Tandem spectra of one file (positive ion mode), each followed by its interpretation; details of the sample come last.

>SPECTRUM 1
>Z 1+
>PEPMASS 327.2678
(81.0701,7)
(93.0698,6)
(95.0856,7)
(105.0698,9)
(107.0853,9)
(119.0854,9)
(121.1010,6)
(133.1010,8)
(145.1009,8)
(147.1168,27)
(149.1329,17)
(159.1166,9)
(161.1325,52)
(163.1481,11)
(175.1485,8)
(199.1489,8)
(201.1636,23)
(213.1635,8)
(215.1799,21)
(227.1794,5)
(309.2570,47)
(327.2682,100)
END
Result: The ion is C23H35O+. Likely class: Steroids and steroid derivatives. Retention time: 5.2 min.
Fragment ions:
  m/z 327.2682 C23H35O+ precursor
  m/z 309.2570 C23H33+ loss of H2O
  m/z 227.1794 C17H23+ loss of C6H12O
  m/z 215.1799 C16H23+ loss of C7H12O
  m/z 213.1635 C16H21+ loss of C7H14O
  m/z 201.1636 C15H21+ loss of C8H14O
  m/z 199.1489 C15H19+ loss of C8H16O
  m/z 175.1485 C13H19+ loss of C10H16O
  m/z 163.1481 C12H19+ loss of C11H16O
  m/z 161.1325 C12H17+ loss of C11H18O
  m/z 159.1166 C12H15+ loss of C11H20O
  m/z 149.1329 C11H17+ loss of C12H18O
  m/z 147.1168 C11H15+ loss of C12H20O
  m/z 145.1009 C11H13+ loss of C12H22O
  m/z 133.1010 C10H13+ loss of C13H22O
  m/z 121.1010 C9H13+
  m/z 119.0854 C9H11+
  m/z 107.0853 C8H11+
  m/z 105.0698 C8H9+
  m/z 95.0856 C7H11+
  m/z 93.0698 C7H9+
  m/z 81.0701 C6H9+
Ranked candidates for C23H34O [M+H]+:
  C=C1C=CCC23CCC4C(CCC5CC(O)CCC54C)C2CCC13 0.07
  C#CC(C)C1CCC2C3CC=C4CC(O)CCC4(C)C3CCC12C 0.06
  CC1CC(O)CC2CCC3=C4CCC5CCCCC5C4=CCC3C12 0.03
  none of these 0.84

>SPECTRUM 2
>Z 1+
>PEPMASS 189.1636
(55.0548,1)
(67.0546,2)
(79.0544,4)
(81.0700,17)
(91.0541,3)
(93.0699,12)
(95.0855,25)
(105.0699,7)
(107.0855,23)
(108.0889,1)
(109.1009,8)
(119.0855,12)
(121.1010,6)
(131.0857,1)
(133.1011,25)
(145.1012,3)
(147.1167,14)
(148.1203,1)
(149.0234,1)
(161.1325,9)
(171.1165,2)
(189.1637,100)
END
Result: The ion is C14H21+. Retention time: 5.1 min.
Fragment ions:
  m/z 189.1637 C14H21+ precursor
  m/z 161.1325 C12H17+ loss of C2H4
  m/z 147.1167 C11H15+ loss of C3H6
  m/z 145.1012 C11H13+ loss of C3H8
  m/z 133.1011 C10H13+ loss of C4H8
  m/z 131.0857 C10H11+ loss of C4H10
  m/z 121.1010 C9H13+ loss of C5H8
  m/z 119.0855 C9H11+ loss of C5H10
  m/z 109.1009 C8H13+ loss of C6H8
  m/z 107.0855 C8H11+ loss of C6H10
  m/z 105.0699 C8H9+ loss of C6H12
  m/z 95.0855 C7H11+ loss of C7H10
  m/z 93.0699 C7H9+ loss of C7H12
  m/z 91.0541 C7H7+ loss of C7H14
  m/z 81.0700 C6H9+ loss of C8H12
  m/z 79.0544 C6H7+ loss of C8H14
  m/z 67.0546 C5H7+ loss of C9H14

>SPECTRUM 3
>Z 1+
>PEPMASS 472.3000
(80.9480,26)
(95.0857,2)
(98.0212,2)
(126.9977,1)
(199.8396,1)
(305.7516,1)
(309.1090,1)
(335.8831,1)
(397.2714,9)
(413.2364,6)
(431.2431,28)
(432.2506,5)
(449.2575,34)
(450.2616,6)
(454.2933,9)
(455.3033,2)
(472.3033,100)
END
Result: Not annotated. Retention time: 5.1 min.

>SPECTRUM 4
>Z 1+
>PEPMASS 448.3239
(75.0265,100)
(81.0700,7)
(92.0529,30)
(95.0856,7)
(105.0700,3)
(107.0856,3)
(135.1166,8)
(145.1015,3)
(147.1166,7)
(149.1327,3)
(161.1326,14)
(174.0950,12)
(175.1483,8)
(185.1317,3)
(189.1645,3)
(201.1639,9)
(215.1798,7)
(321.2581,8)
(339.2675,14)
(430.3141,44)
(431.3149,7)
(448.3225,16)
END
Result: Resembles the [M+H-H2O]+ spectrum of Met-CDCA (CSCCC(NC(=O)CCC(C)C1CCC2C3C(O)CC4CC(O)CCC4(C)C3CCC12C)C(=O)O, m/z 506.3299); the precursor differs by -C2H2O2. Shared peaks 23, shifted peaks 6. That gives C27H46NO2S+. The link is tentative. Retention time: 5.3 min.
Fragment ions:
  m/z 448.3225 C27H46NO2S+ precursor
  m/z 430.3141 C27H44NOS+ loss of H2O
  m/z 339.2675 C24H35O+ loss of C3H11NOS
  m/z 321.2581 C24H33+ loss of C3H13NO2S
  m/z 215.1798 C16H23+
  m/z 201.1639 C15H21+
  m/z 189.1645 C14H21+
  m/z 185.1317 C14H17+
  m/z 175.1483 C13H19+
  m/z 174.0950 C8H16NOS+
  m/z 161.1326 C12H17+
  m/z 149.1327 C11H17+
  m/z 147.1166 C11H15+
  m/z 145.1015 C11H13+
  m/z 135.1166 C10H15+
  m/z 107.0856 C8H11+
  m/z 95.0856 C7H11+
  m/z 92.0529 C3H10NS+
  m/z 81.0700 C6H9+
  m/z 75.0265 C3H7S+

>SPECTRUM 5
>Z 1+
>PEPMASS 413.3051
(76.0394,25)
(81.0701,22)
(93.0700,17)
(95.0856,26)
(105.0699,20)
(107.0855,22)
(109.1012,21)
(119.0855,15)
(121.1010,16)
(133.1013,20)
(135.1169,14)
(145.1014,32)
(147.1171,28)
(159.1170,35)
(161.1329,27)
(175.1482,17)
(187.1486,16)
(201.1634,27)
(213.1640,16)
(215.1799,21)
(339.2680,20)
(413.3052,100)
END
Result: The ion is C27H41O3+. Likely class: Steroids and steroid derivatives. Retention time: 5.0 min.
Fragment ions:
  m/z 413.3052 C27H41O3+ precursor
  m/z 339.2680 C24H35O+ loss of C3H6O2
  m/z 215.1799 C16H23+ loss of C11H18O3
  m/z 213.1640 C16H21+
  m/z 201.1634 C15H21+
  m/z 187.1486 C14H19+
  m/z 175.1482 C13H19+
  m/z 161.1329 C12H17+
  m/z 159.1170 C12H15+
  m/z 147.1171 C11H15+
  m/z 145.1014 C11H13+
  m/z 135.1169 C10H15+
  m/z 133.1013 C10H13+
  m/z 121.1010 C9H13+
  m/z 119.0855 C9H11+
  m/z 109.1012 C8H13+
  m/z 107.0855 C8H11+
  m/z 105.0699 C8H9+
  m/z 95.0856 C7H11+
  m/z 93.0700 C7H9+
  m/z 81.0701 C6H9+

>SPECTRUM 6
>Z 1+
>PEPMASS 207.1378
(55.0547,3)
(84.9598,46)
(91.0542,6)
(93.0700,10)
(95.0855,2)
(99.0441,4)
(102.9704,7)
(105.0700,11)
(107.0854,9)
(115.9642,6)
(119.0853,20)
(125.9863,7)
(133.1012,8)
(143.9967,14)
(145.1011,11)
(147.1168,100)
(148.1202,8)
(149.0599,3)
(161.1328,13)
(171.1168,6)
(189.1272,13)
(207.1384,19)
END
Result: The ion is C13H19O2+. Retention time: 5.2 min.
Fragment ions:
  m/z 207.1384 C13H19O2+ precursor
  m/z 189.1272 C13H17O+ loss of H2O
  m/z 171.1168 C13H15+ loss of 2 H2O
  m/z 161.1328 C12H17+ loss of CH2O2
  m/z 147.1168 C11H15+ loss of C2H4O2
  m/z 145.1011 C11H13+ loss of C2H6O2
  m/z 133.1012 C10H13+ loss of C3H6O2
  m/z 119.0853 C9H11+ loss of C4H8O2
  m/z 107.0854 C8H11+ loss of C5H8O2
  m/z 105.0700 C8H9+ loss of C5H10O2
  m/z 93.0700 C7H9+ loss of C6H10O2
  m/z 91.0542 C7H7+ loss of C6H12O2

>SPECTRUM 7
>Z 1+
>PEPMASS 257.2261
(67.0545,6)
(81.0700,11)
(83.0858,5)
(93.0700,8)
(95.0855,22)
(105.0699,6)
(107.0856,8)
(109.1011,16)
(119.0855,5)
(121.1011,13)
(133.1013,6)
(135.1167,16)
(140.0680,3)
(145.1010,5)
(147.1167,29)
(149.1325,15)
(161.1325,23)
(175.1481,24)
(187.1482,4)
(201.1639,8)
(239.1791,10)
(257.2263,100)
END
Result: The ion is C19H29+. Likely class: Steroids and steroid derivatives. Retention time: 5.1 min.
Fragment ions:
  m/z 257.2263 C19H29+ precursor
  m/z 201.1639 C15H21+ loss of C4H8
  m/z 187.1482 C14H19+ loss of C5H10
  m/z 175.1481 C13H19+ loss of C6H10
  m/z 161.1325 C12H17+ loss of C7H12
  m/z 149.1325 C11H17+ loss of C8H12
  m/z 147.1167 C11H15+ loss of C8H14
  m/z 145.1010 C11H13+ loss of C8H16
  m/z 135.1167 C10H15+ loss of C9H14
  m/z 133.1013 C10H13+ loss of C9H16
  m/z 121.1011 C9H13+ loss of C10H16
  m/z 119.0855 C9H11+ loss of C10H18
  m/z 109.1011 C8H13+ loss of C11H16
  m/z 107.0856 C8H11+ loss of C11H18
  m/z 105.0699 C8H9+ loss of C11H20
  m/z 95.0855 C7H11+ loss of C12H18
  m/z 93.0700 C7H9+ loss of C12H20
  m/z 83.0858 C6H11+ loss of C13H18
  m/z 81.0700 C6H9+ loss of C13H20
  m/z 67.0545 C5H7+ loss of C14H22
Ranked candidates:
  Androstane-3,17-diol, CC12CCC3C(CCC4CC(O)CCC43C)C1CCC2O as [M+H-2H2O]+ 0.14
  CC12CCCC1C1CC=C3CC(O)CCC3(C)C1CC2 as [M+H-H2O]+ 0.09
  CC12CCCC=C1CCC1C2CCC2(C)C(O)CCC12 as [M+H-H2O]+ 0.09
  none of these 0.68

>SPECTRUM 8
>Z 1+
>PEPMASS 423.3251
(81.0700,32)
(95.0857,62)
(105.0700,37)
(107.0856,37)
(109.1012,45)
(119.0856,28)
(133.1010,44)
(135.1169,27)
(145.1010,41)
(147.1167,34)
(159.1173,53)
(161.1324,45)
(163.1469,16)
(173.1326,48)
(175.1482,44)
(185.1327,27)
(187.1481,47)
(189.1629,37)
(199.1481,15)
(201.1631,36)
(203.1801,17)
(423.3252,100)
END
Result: The ion is C29H43O2+. Retention time: 5.3 min.
Fragment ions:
  m/z 423.3252 C29H43O2+ precursor
  m/z 203.1801 C15H23+
  m/z 201.1631 C15H21+
  m/z 199.1481 C15H19+
  m/z 189.1629 C14H21+
  m/z 187.1481 C14H19+
  m/z 185.1327 C14H17+
  m/z 175.1482 C13H19+
  m/z 173.1326 C13H17+
  m/z 161.1324 C12H17+
  m/z 159.1173 C12H15+
  m/z 147.1167 C11H15+
  m/z 145.1010 C11H13+
  m/z 135.1169 C10H15+
  m/z 133.1010 C10H13+
  m/z 119.0856 C9H11+
  m/z 109.1012 C8H13+
  m/z 107.0856 C8H11+
  m/z 105.0700 C8H9+
  m/z 95.0857 C7H11+
  m/z 81.0700 C6H9+

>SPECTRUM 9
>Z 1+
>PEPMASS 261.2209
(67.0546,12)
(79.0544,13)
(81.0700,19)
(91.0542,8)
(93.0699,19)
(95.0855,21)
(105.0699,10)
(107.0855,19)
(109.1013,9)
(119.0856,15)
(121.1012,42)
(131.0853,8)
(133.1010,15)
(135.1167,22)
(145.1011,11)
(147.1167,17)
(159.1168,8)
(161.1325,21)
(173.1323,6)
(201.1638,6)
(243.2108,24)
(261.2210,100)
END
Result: The ion is C18H29O+. Likely class: Fatty Acyls. Retention time: 5.3 min.
Fragment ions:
  m/z 261.2210 C18H29O+ precursor
  m/z 243.2108 C18H27+ loss of H2O
  m/z 201.1638 C15H21+ loss of C3H8O
  m/z 173.1323 C13H17+ loss of C5H12O
  m/z 161.1325 C12H17+ loss of C6H12O
  m/z 159.1168 C12H15+ loss of C6H14O
  m/z 147.1167 C11H15+ loss of C7H14O
  m/z 145.1011 C11H13+ loss of C7H16O
  m/z 135.1167 C10H15+ loss of C8H14O
  m/z 133.1010 C10H13+ loss of C8H16O
  m/z 131.0853 C10H11+ loss of C8H18O
  m/z 121.1012 C9H13+ loss of C9H16O
  m/z 119.0856 C9H11+ loss of C9H18O
  m/z 109.1013 C8H13+ loss of C10H16O
  m/z 107.0855 C8H11+ loss of C10H18O
  m/z 105.0699 C8H9+ loss of C10H20O
  m/z 95.0855 C7H11+ loss of C11H18O
  m/z 93.0699 C7H9+ loss of C11H20O
  m/z 91.0542 C7H7+ loss of C11H22O
  m/z 81.0700 C6H9+ loss of C12H20O
  m/z 79.0544 C6H7+ loss of C12H22O
  m/z 67.0546 C5H7+ loss of C13H22O

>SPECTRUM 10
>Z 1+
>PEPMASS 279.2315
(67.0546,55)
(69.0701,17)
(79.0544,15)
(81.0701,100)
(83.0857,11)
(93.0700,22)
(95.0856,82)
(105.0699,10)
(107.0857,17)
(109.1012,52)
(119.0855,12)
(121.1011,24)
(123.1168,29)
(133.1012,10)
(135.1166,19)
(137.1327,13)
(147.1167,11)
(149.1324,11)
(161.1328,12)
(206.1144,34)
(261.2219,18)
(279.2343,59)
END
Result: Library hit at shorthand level: FA 18:3 | C18H30O2 | [M+H]+. Double-bond position and branching are not determined. (fatty acid). Retention time: 5.3 min.
Fragment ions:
  m/z 279.2343 C18H31O2+ precursor
  m/z 261.2219 C18H29O+ loss of H2O
  m/z 161.1328 C12H17+ loss of C6H14O2
  m/z 149.1324 C11H17+ loss of C7H14O2
  m/z 147.1167 C11H15+ loss of C7H16O2
  m/z 137.1327 C10H17+ loss of C8H14O2
  m/z 135.1166 C10H15+ loss of C8H16O2
  m/z 133.1012 C10H13+ loss of C8H18O2
  m/z 123.1168 C9H15+ loss of C9H16O2
  m/z 121.1011 C9H13+ loss of C9H18O2
  m/z 119.0855 C9H11+ loss of C9H20O2
  m/z 109.1012 C8H13+ loss of C10H18O2
  m/z 107.0857 C8H11+ loss of C10H20O2
  m/z 105.0699 C8H9+ loss of C10H22O2
  m/z 95.0856 C7H11+ loss of C11H20O2
  m/z 93.0700 C7H9+ loss of C11H22O2
  m/z 83.0857 C6H11+ loss of C12H20O2
  m/z 81.0701 C6H9+ loss of C12H22O2
  m/z 79.0544 C6H7+
  m/z 69.0701 C5H9+
  m/z 67.0546 C5H7+

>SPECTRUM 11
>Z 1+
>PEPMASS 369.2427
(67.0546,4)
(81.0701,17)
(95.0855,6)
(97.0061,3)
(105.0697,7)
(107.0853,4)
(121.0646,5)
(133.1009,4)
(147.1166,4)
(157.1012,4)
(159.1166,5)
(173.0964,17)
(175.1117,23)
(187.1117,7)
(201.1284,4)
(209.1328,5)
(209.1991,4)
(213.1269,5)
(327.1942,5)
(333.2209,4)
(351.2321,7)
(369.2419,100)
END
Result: The ion is C24H33O3+. Likely class: Steroids and steroid derivatives. Retention time: 4.8 min.
Fragment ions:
  m/z 369.2419 C24H33O3+ precursor
  m/z 351.2321 C24H31O2+ loss of H2O
  m/z 333.2209 C24H29O+ loss of 2 H2O
  m/z 327.1942 C21H27O3+ loss of C3H6
  m/z 213.1269 C15H17O+ loss of C9H16O2
  m/z 209.1328 C16H17+ loss of C8H16O3
  m/z 201.1284 C14H17O+ loss of C10H16O2
  m/z 187.1117 C13H15O+ loss of C11H18O2
  m/z 175.1117 C12H15O+ loss of C12H18O2
  m/z 173.0964 C12H13O+ loss of C12H20O2
  m/z 159.1166 C12H15+
  m/z 157.1012 C12H13+
  m/z 147.1166 C11H15+
  m/z 133.1009 C10H13+
  m/z 121.0646 C8H9O+
  m/z 107.0853 C8H11+
  m/z 105.0697 C8H9+
  m/z 95.0855 C7H11+
  m/z 81.0701 C6H9+
  m/z 67.0546 C5H7+

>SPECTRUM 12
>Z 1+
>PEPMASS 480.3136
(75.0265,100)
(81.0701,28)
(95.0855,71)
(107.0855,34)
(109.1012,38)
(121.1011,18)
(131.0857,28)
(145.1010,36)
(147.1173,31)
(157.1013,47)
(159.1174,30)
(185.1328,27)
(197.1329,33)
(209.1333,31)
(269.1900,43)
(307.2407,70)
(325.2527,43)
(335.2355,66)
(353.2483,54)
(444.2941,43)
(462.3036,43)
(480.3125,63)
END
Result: Likely formula C27H45NO4S ([M+H]+, ion C27H46NO4S+). Likely class: Steroids and steroid derivatives. Retention time: 4.9 min.
Fragment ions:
  m/z 480.3125 C27H46NO4S+ precursor
  m/z 462.3036 C27H44NO3S+ loss of H2O
  m/z 444.2941 C27H42NO2S+ loss of 2 H2O
  m/z 353.2483 C24H33O2+ loss of C3H13NO2S
  m/z 325.2527 C23H33O+ loss of C4H13NO3S
  m/z 269.1900 C19H25O+
  m/z 209.1333 C16H17+
  m/z 197.1329 C15H17+
  m/z 185.1328 C14H17+
  m/z 159.1174 C12H15+
  m/z 157.1013 C12H13+
  m/z 147.1173 C11H15+
  m/z 145.1010 C11H13+
  m/z 131.0857 C10H11+
  m/z 121.1011 C9H13+
  m/z 109.1012 C8H13+
  m/z 107.0855 C8H11+
  m/z 95.0855 C7H11+
  m/z 81.0701 C6H9+
  m/z 75.0265 C3H7S+
Ranked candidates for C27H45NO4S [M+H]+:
  CSCCNC(=O)C=CC(C)C1CCC2C3C(O)C(O)C4CC(O)CCC4(C)C3CCC12C (in silico) 0.11
  CSCCNC(=O)CC=C(C)C1CCC2C3C(O)CC4CC(O)CCC4(C)C3CC(O)C12C (in silico) 0.04
  none of these 0.85

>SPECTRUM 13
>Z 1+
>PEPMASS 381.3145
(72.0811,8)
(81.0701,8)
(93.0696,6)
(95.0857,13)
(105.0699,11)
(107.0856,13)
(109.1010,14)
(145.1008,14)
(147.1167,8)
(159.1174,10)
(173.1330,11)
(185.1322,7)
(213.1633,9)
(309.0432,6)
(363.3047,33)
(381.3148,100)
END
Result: The ion is C27H41O+. Likely class: Steroids and steroid derivatives. Retention time: 5.1 min.
Fragment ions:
  m/z 381.3148 C27H41O+ precursor
  m/z 363.3047 C27H39+ loss of H2O
  m/z 213.1633 C16H21+ loss of C11H20O
  m/z 185.1322 C14H17+ loss of C13H24O
  m/z 173.1330 C13H17+
  m/z 159.1174 C12H15+
  m/z 147.1167 C11H15+
  m/z 145.1008 C11H13+
  m/z 109.1010 C8H13+
  m/z 107.0856 C8H11+
  m/z 105.0699 C8H9+
  m/z 95.0857 C7H11+
  m/z 93.0696 C7H9+
  m/z 81.0701 C6H9+

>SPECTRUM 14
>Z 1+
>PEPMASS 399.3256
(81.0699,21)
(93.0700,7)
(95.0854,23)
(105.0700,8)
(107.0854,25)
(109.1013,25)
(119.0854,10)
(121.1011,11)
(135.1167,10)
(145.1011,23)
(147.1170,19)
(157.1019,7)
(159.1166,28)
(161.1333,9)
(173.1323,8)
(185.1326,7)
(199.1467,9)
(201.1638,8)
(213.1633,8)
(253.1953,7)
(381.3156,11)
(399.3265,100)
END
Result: The ion is C27H43O2+. Likely class: Steroids and steroid derivatives. Retention time: 5.1 min.
Fragment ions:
  m/z 399.3265 C27H43O2+ precursor
  m/z 381.3156 C27H41O+ loss of H2O
  m/z 253.1953 C19H25+ loss of C8H18O2
  m/z 213.1633 C16H21+ loss of C11H22O2
  m/z 201.1638 C15H21+ loss of C12H22O2
  m/z 185.1326 C14H17+
  m/z 173.1323 C13H17+
  m/z 161.1333 C12H17+
  m/z 159.1166 C12H15+
  m/z 157.1019 C12H13+
  m/z 147.1170 C11H15+
  m/z 145.1011 C11H13+
  m/z 135.1167 C10H15+
  m/z 121.1011 C9H13+
  m/z 119.0854 C9H11+
  m/z 109.1013 C8H13+
  m/z 107.0854 C8H11+
  m/z 105.0700 C8H9+
  m/z 95.0854 C7H11+
  m/z 93.0700 C7H9+
  m/z 81.0699 C6H9+

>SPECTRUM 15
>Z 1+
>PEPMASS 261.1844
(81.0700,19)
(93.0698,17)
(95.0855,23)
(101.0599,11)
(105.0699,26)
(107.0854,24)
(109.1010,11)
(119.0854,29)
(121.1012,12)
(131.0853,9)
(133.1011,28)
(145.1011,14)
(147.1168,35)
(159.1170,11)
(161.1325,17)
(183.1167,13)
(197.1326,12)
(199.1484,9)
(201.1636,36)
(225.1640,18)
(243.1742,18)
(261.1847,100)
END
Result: The ion is C17H25O2+. Retention time: 5.1 min.
Fragment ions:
  m/z 261.1847 C17H25O2+ precursor
  m/z 243.1742 C17H23O+ loss of H2O
  m/z 225.1640 C17H21+ loss of 2 H2O
  m/z 201.1636 C15H21+ loss of C2H4O2
  m/z 199.1484 C15H19+ loss of C2H6O2
  m/z 197.1326 C15H17+ loss of C2H8O2
  m/z 183.1167 C14H15+ loss of C3H10O2
  m/z 161.1325 C12H17+ loss of C5H8O2
  m/z 159.1170 C12H15+ loss of C5H10O2
  m/z 147.1168 C11H15+ loss of C6H10O2
  m/z 145.1011 C11H13+ loss of C6H12O2
  m/z 133.1011 C10H13+ loss of C7H12O2
  m/z 131.0853 C10H11+ loss of C7H14O2
  m/z 121.1012 C9H13+ loss of C8H12O2
  m/z 119.0854 C9H11+ loss of C8H14O2
  m/z 109.1010 C8H13+ loss of C9H12O2
  m/z 107.0854 C8H11+ loss of C9H14O2
  m/z 105.0699 C8H9+ loss of C9H16O2
  m/z 101.0599 C5H9O2+ loss of C12H16
  m/z 95.0855 C7H11+ loss of C10H14O2
  m/z 93.0698 C7H9+ loss of C10H16O2
  m/z 81.0700 C6H9+ loss of C11H16O2

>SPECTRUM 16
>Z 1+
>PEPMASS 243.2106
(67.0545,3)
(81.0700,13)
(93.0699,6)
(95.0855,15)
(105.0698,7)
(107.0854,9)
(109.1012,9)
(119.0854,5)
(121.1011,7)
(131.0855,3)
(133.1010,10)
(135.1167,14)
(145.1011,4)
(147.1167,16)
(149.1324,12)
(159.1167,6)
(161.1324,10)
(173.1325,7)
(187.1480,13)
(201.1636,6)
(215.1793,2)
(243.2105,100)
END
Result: The ion is C18H27+. Retention time: 5.1 min.
Fragment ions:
  m/z 243.2105 C18H27+ precursor
  m/z 215.1793 C16H23+ loss of C2H4
  m/z 201.1636 C15H21+ loss of C3H6
  m/z 187.1480 C14H19+ loss of C4H8
  m/z 173.1325 C13H17+ loss of C5H10
  m/z 161.1324 C12H17+ loss of C6H10
  m/z 159.1167 C12H15+ loss of C6H12
  m/z 149.1324 C11H17+ loss of C7H10
  m/z 147.1167 C11H15+ loss of C7H12
  m/z 145.1011 C11H13+ loss of C7H14
  m/z 135.1167 C10H15+ loss of C8H12
  m/z 133.1010 C10H13+ loss of C8H14
  m/z 131.0855 C10H11+ loss of C8H16
  m/z 121.1011 C9H13+ loss of C9H14
  m/z 119.0854 C9H11+ loss of C9H16
  m/z 109.1012 C8H13+ loss of C10H14
  m/z 107.0854 C8H11+ loss of C10H16
  m/z 105.0698 C8H9+ loss of C10H18
  m/z 95.0855 C7H11+ loss of C11H16
  m/z 93.0699 C7H9+ loss of C11H18
  m/z 81.0700 C6H9+ loss of C12H18
  m/z 67.0545 C5H7+ loss of C13H20

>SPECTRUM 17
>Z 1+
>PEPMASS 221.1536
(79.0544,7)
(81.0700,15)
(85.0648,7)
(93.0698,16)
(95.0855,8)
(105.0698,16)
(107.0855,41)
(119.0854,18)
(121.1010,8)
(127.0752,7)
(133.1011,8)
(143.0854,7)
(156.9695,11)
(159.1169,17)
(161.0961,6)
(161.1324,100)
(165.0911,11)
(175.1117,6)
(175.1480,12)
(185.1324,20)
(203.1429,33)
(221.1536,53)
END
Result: The ion is C14H21O2+. Retention time: 5.2 min.
Fragment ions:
  m/z 221.1536 C14H21O2+ precursor
  m/z 203.1429 C14H19O+ loss of H2O
  m/z 185.1324 C14H17+ loss of 2 H2O
  m/z 175.1480 C13H19+ loss of CH2O2
  m/z 175.1117 C12H15O+ loss of C2H6O
  m/z 165.0911 C10H13O2+ loss of C4H8
  m/z 161.1324 C12H17+ loss of C2H4O2
  m/z 161.0961 C11H13O+ loss of C3H8O
  m/z 159.1169 C12H15+ loss of C2H6O2
  m/z 143.0854 C11H11+ loss of C3H10O2
  m/z 133.1011 C10H13+ loss of C4H8O2
  m/z 127.0752 C7H11O2+ loss of C7H10
  m/z 121.1010 C9H13+ loss of C5H8O2
  m/z 119.0854 C9H11+ loss of C5H10O2
  m/z 107.0855 C8H11+ loss of C6H10O2
  m/z 105.0698 C8H9+ loss of C6H12O2
  m/z 95.0855 C7H11+ loss of C7H10O2
  m/z 93.0698 C7H9+ loss of C7H12O2
  m/z 85.0648 C5H9O+ loss of C9H12O
  m/z 81.0700 C6H9+ loss of C8H12O2
  m/z 79.0544 C6H7+ loss of C8H14O2

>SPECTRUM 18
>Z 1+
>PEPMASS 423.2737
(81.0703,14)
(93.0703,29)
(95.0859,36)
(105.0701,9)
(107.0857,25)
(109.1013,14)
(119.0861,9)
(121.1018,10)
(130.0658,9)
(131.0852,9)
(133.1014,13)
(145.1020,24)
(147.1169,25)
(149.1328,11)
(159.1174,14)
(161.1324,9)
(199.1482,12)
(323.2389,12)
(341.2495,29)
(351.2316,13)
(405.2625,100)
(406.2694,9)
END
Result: The ion is C24H39O6+. Retention time: 4.9 min.
Fragment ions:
  m/z 405.2625 C24H37O5+ loss of H2O
  m/z 351.2316 C24H31O2+ loss of H8O4
  m/z 199.1482 C15H19+
  m/z 161.1324 C12H17+
  m/z 159.1174 C12H15+
  m/z 149.1328 C11H17+
  m/z 147.1169 C11H15+
  m/z 145.1020 C11H13+
  m/z 133.1014 C10H13+
  m/z 131.0852 C10H11+
  m/z 121.1018 C9H13+
  m/z 119.0861 C9H11+
  m/z 109.1013 C8H13+
  m/z 107.0857 C8H11+
  m/z 105.0701 C8H9+
  m/z 95.0859 C7H11+
  m/z 93.0703 C7H9+
  m/z 81.0703 C6H9+

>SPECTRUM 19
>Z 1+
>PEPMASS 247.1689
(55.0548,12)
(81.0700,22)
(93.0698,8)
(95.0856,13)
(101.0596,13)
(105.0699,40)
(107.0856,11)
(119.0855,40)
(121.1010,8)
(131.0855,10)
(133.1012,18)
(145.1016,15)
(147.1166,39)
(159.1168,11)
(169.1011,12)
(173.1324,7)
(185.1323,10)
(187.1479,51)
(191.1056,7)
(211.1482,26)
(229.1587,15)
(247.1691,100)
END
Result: The ion is C16H23O2+. Retention time: 5.1 min.
Fragment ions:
  m/z 247.1691 C16H23O2+ precursor
  m/z 229.1587 C16H21O+ loss of H2O
  m/z 211.1482 C16H19+ loss of 2 H2O
  m/z 187.1479 C14H19+ loss of C2H4O2
  m/z 185.1323 C14H17+ loss of C2H6O2
  m/z 173.1324 C13H17+ loss of C3H6O2
  m/z 169.1011 C13H13+ loss of C3H10O2
  m/z 159.1168 C12H15+ loss of C4H8O2
  m/z 147.1166 C11H15+ loss of C5H8O2
  m/z 145.1016 C11H13+ loss of C5H10O2
  m/z 133.1012 C10H13+ loss of C6H10O2
  m/z 131.0855 C10H11+ loss of C6H12O2
  m/z 121.1010 C9H13+ loss of C7H10O2
  m/z 119.0855 C9H11+ loss of C7H12O2
  m/z 107.0856 C8H11+ loss of C8H12O2
  m/z 105.0699 C8H9+ loss of C8H14O2
  m/z 101.0596 C5H9O2+ loss of C11H14
  m/z 95.0856 C7H11+ loss of C9H12O2
  m/z 93.0698 C7H9+ loss of C9H14O2
  m/z 81.0700 C6H9+ loss of C10H14O2
  m/z 55.0548 C4H7+ loss of C12H16O2

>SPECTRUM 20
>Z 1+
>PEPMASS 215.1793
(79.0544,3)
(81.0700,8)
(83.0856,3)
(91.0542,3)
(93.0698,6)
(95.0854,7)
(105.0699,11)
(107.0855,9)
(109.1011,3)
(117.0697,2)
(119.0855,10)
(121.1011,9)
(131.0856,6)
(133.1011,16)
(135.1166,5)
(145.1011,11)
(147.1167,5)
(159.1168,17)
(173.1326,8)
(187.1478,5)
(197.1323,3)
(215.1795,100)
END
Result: The ion is C16H23+. Retention time: 5.1 min.
Fragment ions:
  m/z 215.1795 C16H23+ precursor
  m/z 187.1478 C14H19+ loss of C2H4
  m/z 173.1326 C13H17+ loss of C3H6
  m/z 159.1168 C12H15+ loss of C4H8
  m/z 147.1167 C11H15+ loss of C5H8
  m/z 145.1011 C11H13+ loss of C5H10
  m/z 135.1166 C10H15+ loss of C6H8
  m/z 133.1011 C10H13+ loss of C6H10
  m/z 131.0856 C10H11+ loss of C6H12
  m/z 121.1011 C9H13+ loss of C7H10
  m/z 119.0855 C9H11+ loss of C7H12
  m/z 117.0697 C9H9+ loss of C7H14
  m/z 109.1011 C8H13+ loss of C8H10
  m/z 107.0855 C8H11+ loss of C8H12
  m/z 105.0699 C8H9+ loss of C8H14
  m/z 95.0854 C7H11+ loss of C9H12
  m/z 93.0698 C7H9+ loss of C9H14
  m/z 91.0542 C7H7+ loss of C9H16
  m/z 83.0856 C6H11+ loss of C10H12
  m/z 81.0700 C6H9+ loss of C10H14
  m/z 79.0544 C6H7+ loss of C10H16

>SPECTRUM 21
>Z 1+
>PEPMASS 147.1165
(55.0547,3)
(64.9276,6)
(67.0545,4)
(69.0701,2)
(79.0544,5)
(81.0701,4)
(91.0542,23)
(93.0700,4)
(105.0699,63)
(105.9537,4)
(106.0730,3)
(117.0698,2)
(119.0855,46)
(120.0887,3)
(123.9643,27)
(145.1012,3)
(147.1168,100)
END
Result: The ion is C11H15+. Retention time: 5.1 min.
Fragment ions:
  m/z 147.1168 C11H15+ precursor
  m/z 119.0855 C9H11+ loss of C2H4
  m/z 105.0699 C8H9+ loss of C3H6
  m/z 93.0700 C7H9+ loss of C4H6
  m/z 91.0542 C7H7+ loss of C4H8
  m/z 81.0701 C6H9+ loss of C5H6
  m/z 79.0544 C6H7+ loss of C5H8
  m/z 67.0545 C5H7+ loss of C6H8
  m/z 55.0547 C4H7+ loss of C7H8

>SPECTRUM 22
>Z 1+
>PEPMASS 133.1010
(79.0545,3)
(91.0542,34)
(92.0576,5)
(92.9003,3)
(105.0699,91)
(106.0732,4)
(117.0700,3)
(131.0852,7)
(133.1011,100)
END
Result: The ion is C10H13+. Retention time: 5.1 min.
Fragment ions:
  m/z 133.1011 C10H13+ precursor
  m/z 105.0699 C8H9+ loss of C2H4
  m/z 91.0542 C7H7+ loss of C3H6

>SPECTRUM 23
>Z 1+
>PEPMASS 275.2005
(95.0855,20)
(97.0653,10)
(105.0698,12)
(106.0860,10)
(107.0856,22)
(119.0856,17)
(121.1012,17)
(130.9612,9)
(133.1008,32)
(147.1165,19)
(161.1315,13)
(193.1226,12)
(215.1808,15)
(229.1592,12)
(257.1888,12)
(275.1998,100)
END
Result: The ion is C18H27O2+. Retention time: 5.4 min.
Fragment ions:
  m/z 275.1998 C18H27O2+ precursor
  m/z 229.1592 C16H21O+ loss of C2H6O
  m/z 193.1226 C12H17O2+ loss of C6H10
  m/z 161.1315 C12H17+ loss of C6H10O2
  m/z 147.1165 C11H15+ loss of C7H12O2
  m/z 133.1008 C10H13+ loss of C8H14O2
  m/z 121.1012 C9H13+ loss of C9H14O2
  m/z 119.0856 C9H11+ loss of C9H16O2
  m/z 107.0856 C8H11+ loss of C10H16O2
  m/z 105.0698 C8H9+ loss of C10H18O2
  m/z 97.0653 C6H9O+ loss of C12H18O
  m/z 95.0855 C7H11+ loss of C11H16O2

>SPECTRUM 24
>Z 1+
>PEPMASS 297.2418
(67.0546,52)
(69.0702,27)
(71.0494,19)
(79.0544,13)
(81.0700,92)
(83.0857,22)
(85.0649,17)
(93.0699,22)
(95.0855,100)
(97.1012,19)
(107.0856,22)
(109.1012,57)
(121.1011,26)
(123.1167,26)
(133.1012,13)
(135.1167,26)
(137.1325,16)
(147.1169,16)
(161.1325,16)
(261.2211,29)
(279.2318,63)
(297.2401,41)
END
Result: The ion is C18H33O3+. Retention time: 5.3 min.
Fragment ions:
  m/z 297.2401 C18H33O3+ precursor
  m/z 279.2318 C18H31O2+ loss of H2O
  m/z 261.2211 C18H29O+ loss of 2 H2O
  m/z 161.1325 C12H17+ loss of C6H16O3
  m/z 147.1169 C11H15+ loss of C7H18O3
  m/z 137.1325 C10H17+ loss of C8H16O3
  m/z 135.1167 C10H15+ loss of C8H18O3
  m/z 133.1012 C10H13+ loss of C8H20O3
  m/z 123.1167 C9H15+ loss of C9H18O3
  m/z 121.1011 C9H13+ loss of C9H20O3
  m/z 109.1012 C8H13+ loss of C10H20O3
  m/z 107.0856 C8H11+ loss of C10H22O3
  m/z 97.1012 C7H13+
  m/z 95.0855 C7H11+
  m/z 93.0699 C7H9+
  m/z 85.0649 C5H9O+
  m/z 83.0857 C6H11+
  m/z 81.0700 C6H9+
  m/z 79.0544 C6H7+
  m/z 71.0494 C4H7O+
  m/z 69.0702 C5H9+
  m/z 67.0546 C5H7+

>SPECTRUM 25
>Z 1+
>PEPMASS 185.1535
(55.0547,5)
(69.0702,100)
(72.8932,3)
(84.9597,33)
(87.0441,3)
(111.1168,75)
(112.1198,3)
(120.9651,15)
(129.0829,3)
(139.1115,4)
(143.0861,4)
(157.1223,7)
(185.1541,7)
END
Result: The ion is C11H21O2+. Retention time: 5.0 min.
Fragment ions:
  m/z 185.1541 C11H21O2+ precursor
  m/z 157.1223 C9H17O2+ loss of C2H4
  m/z 111.1168 C8H15+ loss of C3H6O2
  m/z 69.0702 C5H9+ loss of C6H12O2
  m/z 55.0547 C4H7+ loss of C7H14O2

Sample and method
Source: Rattus
Mass spectrometer: Q Exactive
Preparation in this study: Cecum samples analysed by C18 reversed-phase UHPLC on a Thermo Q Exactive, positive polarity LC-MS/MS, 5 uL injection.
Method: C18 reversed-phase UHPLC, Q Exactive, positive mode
Material: cecum
Study: SEED - Rat Cecum
